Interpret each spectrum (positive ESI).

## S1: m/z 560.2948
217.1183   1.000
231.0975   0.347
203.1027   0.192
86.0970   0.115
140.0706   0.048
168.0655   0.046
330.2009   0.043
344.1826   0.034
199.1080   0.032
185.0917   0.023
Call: C24H42N5O10+; most likely C24H41N5O10 as [M+H]+. No structure assigned. Class: Polypeptides. (p = 0.98). RT 2.7 min.
Possible structures for C24H41N5O10 [M+H]+ (probability): 0.12 CCC(C)C(NC(=O)C(CCC(=O)O)NC(=O)C(N)C(C)O)C(=O)N1CCCC1C(=O)NC(C(=O)O)C(C)O (in silico); 0.07 CC(C)CC(NC(=O)C(CCC(=O)O)NC(=O)C(N)C(C)O)C(=O)N1CCCC1C(=O)NC(C(=O)O)C(C)O (in silico); 0.81 other
Peak formulas, by exact mass: 86.0970: C5H12N+; 140.0706: C7H10NO2+; 168.0655: C8H10NO3+; 203.1027: C8H15N2O4+; 217.1183: C9H17N2O4+; 231.0975: C9H15N2O5+

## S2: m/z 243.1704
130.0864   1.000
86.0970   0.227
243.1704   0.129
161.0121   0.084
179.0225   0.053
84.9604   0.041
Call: C12H23N2O3+; most likely C12H22N2O3 as [M+H]+. No structure assigned. Class: Carboxylic acids and derivatives. (p = 0.95). RT 2.7 min.
Peak formulas, by exact mass: 86.0970: C5H12N+; 130.0864: C6H12NO2+; 243.1704: precursor

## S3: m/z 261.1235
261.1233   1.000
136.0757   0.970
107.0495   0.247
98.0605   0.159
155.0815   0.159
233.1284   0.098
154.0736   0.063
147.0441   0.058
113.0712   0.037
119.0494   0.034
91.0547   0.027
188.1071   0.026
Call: [M+H]+, C14H16N2O3, O=C1C(Cc2ccc(O)cc2)N=C(O)C2CCCN12, cyclo(tyrosyl-prolyl) [level 2]. Compound class: Organic acids and derivatives > Carboxylic acids and derivatives. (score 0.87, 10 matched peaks). RT 2.8 min.
Peak formulas, by exact mass: 98.0605: C5H8NO+; 107.0495: C7H7O+ hydroxybenzyl; 113.0712: C5H9N2O+; 119.0494: C8H7O+; 136.0757: C8H10NO+ tyrosine immonium; 147.0441: C9H7O2+; 155.0815: C7H11N2O2+ (*C1N=C(O)C2CCCN2C1=O); 188.1071: C12H14NO+; 233.1284: C13H17N2O2+; 261.1233: precursor

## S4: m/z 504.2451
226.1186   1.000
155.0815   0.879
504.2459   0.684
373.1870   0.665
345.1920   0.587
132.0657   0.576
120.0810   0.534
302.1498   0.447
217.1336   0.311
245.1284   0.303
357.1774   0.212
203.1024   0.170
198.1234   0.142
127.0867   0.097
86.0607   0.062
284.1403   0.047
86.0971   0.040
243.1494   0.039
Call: C24H34N5O7+; most likely C24H33N5O7 as [M+H]+. No structure assigned. (p = 0.98). RT 2.8 min.
Possible structures for C24H33N5O7 [M+H]+ (probability): 0.15 CC(NC(=O)CNC(=O)C1CCCN1C(=O)C(N)Cc1ccccc1)C(=O)N1CC(O)CC1C(=O)O (in silico); 0.85 other
Peak formulas, by exact mass: 86.0607: C4H8NO+; 120.0810: C8H10N+; 127.0867: C6H11N2O+; 132.0657: C5H10NO3+; 155.0815: C7H11N2O2+; 198.1234: C9H16N3O2+; 203.1024: C8H15N2O4+; 217.1336: C13H17N2O+; 226.1186: C10H16N3O3+; 245.1284: C14H17N2O2+; 284.1403: C16H18N3O2+; 302.1498: C16H20N3O3+; 357.1774: C15H25N4O6+; 373.1870: C19H25N4O4+; 504.2459: precursor

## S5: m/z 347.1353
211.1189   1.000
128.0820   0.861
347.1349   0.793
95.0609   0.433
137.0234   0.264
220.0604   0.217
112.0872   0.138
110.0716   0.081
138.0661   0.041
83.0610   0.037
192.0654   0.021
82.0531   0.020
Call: C16H19N4O5+; most likely C16H18N4O5 as [M+H]+. No structure assigned. Class: Carboxylic acids and derivatives. (p = 0.90). RT 2.8 min.
Possible structures for C16H18N4O5 [M+H]+ (probability): 0.30 CC1OC(c2cccc(O)c2O)=NC1C(=O)N(O)CCc1c[nH]cn1; 0.23 OPV, CC1ON(CCc2cnc[nH]2)C(=O)C1NC(=O)c1cccc(O)c1O; 0.47 other
Peak formulas, by exact mass: 95.0609: C5H7N2+; 110.0716: C5H8N3+; 112.0872: C5H10N3+; 128.0820: C5H10N3O+; 137.0234: C7H5O3+; 138.0661: C6H8N3O+; 211.1189: C9H15N4O2+; 220.0604: C11H10NO4+; 347.1349: precursor

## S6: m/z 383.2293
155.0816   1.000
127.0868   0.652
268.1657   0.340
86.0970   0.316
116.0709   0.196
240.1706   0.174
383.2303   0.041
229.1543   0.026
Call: C18H31N4O5+; most likely C18H30N4O5 as [M+H]+. No structure assigned. Class: Polypeptides. (p = 0.97). RT 2.8 min.
Possible structures for C18H30N4O5 [M+H]+ (probability): 0.21 CCC(C)C(NC(=O)C1CCCN1C(=O)CN)C(=O)N1CCCC1C(=O)O; 0.08 CC(C)CC(NC(=O)C1CCCN1C(=O)CN)C(=O)N1CCCC1C(=O)O (in silico); 0.71 other
Peak formulas, by exact mass: 86.0970: C5H12N+; 116.0709: C5H10NO2+; 127.0868: C6H11N2O+; 155.0816: C7H11N2O2+; 240.1706: C12H22N3O2+; 268.1657: C13H22N3O3+; 383.2303: precursor

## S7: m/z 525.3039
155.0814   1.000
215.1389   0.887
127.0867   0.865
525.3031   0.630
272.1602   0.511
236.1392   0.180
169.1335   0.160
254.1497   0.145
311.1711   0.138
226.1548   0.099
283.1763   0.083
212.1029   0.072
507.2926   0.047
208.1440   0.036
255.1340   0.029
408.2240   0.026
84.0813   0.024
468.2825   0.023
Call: C24H41N6O7+; most likely C24H40N6O7 as [M+H]+. No structure assigned. Class: Polypeptides. (p = 0.98). RT 2.9 min.
Possible structures for C24H40N6O7 [M+H]+ (probability): 0.21 CC(C)C(NC(=O)C1CCCN1C(=O)CNC(=O)C(NC(=O)C1CCCN1C(=O)CN)C(C)C)C(=O)O (in silico); 0.79 other
Peak formulas, by exact mass: 127.0867: C6H11N2O+; 155.0814: C7H11N2O2+; 169.1335: C9H17N2O+; 212.1029: C9H14N3O3+; 215.1389: C10H19N2O3+; 226.1548: C11H20N3O2+; 236.1392: C12H18N3O2+; 254.1497: C12H20N3O3+; 272.1602: C12H22N3O4+; 311.1711: C14H23N4O4+; 507.2926: C24H39N6O6+; 525.3031: precursor

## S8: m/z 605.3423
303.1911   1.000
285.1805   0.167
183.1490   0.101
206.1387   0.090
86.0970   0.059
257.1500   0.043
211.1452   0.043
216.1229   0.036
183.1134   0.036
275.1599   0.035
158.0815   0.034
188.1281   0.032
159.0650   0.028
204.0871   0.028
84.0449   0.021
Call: No annotation. RT 2.9 min.

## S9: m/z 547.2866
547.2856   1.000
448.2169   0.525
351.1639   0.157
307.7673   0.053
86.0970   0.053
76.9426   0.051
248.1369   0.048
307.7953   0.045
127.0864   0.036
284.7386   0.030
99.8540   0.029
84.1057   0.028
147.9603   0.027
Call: C24H40N6NaO7+; most likely C24H40N6O7 as [M+Na]+. No structure assigned. Class: Polypeptides. (p = 0.93). RT 2.9 min.
Peak formulas, by exact mass: 86.0970: C5H12N+; 127.0864: C6H11N2O+; 248.1369: C11H19N3NaO2+; 351.1639: C14H24N4NaO5+; 448.2169: C19H31N5NaO6+; 547.2856: precursor

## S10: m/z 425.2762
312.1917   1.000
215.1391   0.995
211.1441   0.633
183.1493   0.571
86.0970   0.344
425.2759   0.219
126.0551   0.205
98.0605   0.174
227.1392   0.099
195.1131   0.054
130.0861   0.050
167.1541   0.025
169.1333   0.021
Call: C21H37N4O5+; most likely C21H36N4O5 as [M+H]+. No structure assigned. Class: Polypeptides. (p = 1.00). RT 2.9 min.
Possible structures for C21H36N4O5 [M+H]+ (probability): 0.12 CCC(C)C(N)C(=O)N1CCCC1C(=O)N1CCCC1C(=O)NC(C(=O)O)C(C)C (in silico); 0.08 CC(C)CC(N)C(=O)N1CCCC1C(=O)N1CCCC1C(=O)NC(C(=O)O)C(C)C (in silico); 0.80 other
Peak formulas, by exact mass: 86.0970: C5H12N+; 98.0605: C5H8NO+; 126.0551: C6H8NO2+; 130.0861: C6H12NO2+; 183.1493: C10H19N2O+; 195.1131: C10H15N2O2+; 211.1441: C11H19N2O2+; 215.1391: C10H19N2O3+; 227.1392: C11H19N2O3+; 312.1917: C15H26N3O4+; 425.2759: precursor

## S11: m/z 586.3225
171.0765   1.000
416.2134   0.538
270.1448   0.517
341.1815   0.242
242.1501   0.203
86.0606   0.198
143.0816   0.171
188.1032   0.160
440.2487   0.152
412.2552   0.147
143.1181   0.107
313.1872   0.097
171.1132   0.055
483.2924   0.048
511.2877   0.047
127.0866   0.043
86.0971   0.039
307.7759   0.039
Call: C25H44N7O9+; most likely C25H43N7O9 as [M+H]+. No structure assigned. (p = 0.97). RT 2.9 min.
Peak formulas, by exact mass: 86.0606: C4H8NO+; 127.0866: C6H11N2O+; 143.0816: C6H11N2O2+; 143.1181: C7H15N2O+; 171.0765: C7H11N2O3+; 171.1132: C8H15N2O2+; 188.1032: C7H14N3O3+; 242.1501: C11H20N3O3+; 270.1448: C12H20N3O4+; 313.1872: C14H25N4O4+; 416.2134: C17H30N5O7+; 483.2924: C22H39N6O6+; 511.2877: C23H39N6O7+

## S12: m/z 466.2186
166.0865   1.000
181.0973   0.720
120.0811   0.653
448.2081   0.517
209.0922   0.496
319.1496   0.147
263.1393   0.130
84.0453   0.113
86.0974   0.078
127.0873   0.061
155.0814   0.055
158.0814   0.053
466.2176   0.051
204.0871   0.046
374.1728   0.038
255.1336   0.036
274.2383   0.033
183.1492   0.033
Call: Tentative composition C22H32N3O8+. (p = 0.81). RT 2.9 min.
Peak formulas, by exact mass: 84.0453: C4H6NO+; 86.0974: C5H12N+; 120.0811: C8H10N+; 127.0873: C6H11N2O+; 155.0814: C7H11N2O2+; 158.0814: C7H12NO3+; 166.0865: C9H12NO2+; 181.0973: C9H13N2O2+; 204.0871: C8H14NO5+; 209.0922: C10H13N2O3+; 263.1393: C14H19N2O3+; 319.1496: C13H23N2O7+; 448.2081: C22H30N3O7+; 466.2176: precursor

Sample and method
Organism: Pseudomonas sp.
Instrument: Q-Exactive
This injection: strain: SVMP4
Study: Non-targted MS/MS Natural Product Screening of Pseudomonas strains
Repository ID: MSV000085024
